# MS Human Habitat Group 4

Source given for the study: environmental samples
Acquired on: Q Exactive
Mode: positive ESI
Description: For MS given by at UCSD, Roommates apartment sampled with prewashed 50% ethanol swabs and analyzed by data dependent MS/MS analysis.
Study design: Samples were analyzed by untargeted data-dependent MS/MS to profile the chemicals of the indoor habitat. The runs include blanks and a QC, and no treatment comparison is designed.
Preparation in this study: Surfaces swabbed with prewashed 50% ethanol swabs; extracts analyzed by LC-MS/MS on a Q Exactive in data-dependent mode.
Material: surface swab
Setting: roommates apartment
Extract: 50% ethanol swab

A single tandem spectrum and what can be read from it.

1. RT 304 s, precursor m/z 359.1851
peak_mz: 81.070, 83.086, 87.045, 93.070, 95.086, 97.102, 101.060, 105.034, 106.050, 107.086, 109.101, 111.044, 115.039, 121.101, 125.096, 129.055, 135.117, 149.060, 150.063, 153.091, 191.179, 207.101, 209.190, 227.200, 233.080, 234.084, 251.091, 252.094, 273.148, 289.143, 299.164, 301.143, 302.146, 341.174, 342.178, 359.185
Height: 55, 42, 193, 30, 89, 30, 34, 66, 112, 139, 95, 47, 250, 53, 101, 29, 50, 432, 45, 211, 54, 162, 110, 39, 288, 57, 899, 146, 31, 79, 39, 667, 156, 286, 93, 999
annotation: C6H9+, C6H11+, C4H7O2+, -, C7H11+, -, -, C7H5O+, -, C8H11+, C8H13+, C6H7O2+, C5H7O3+, C9H13+, -, -, C10H15+, C9H9O2+, -, C9H13O2+, C14H23+ (loss of C7H4O5), C12H15O3+ (loss of C9H12O2), -, -, C13H13O4+ (loss of C8H14O), -, C13H15O5+ (loss of C8H12), -, -, C17H21O4+ (loss of C4H6O), C19H23O3+ (loss of C2H4O2), C18H21O4+ (loss of C3H6O), -, C21H25O4+ (loss of H2O), -, C21H27O5+ precursor
Best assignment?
Composition C21H27O5+; not identified further. (p = 0.98)
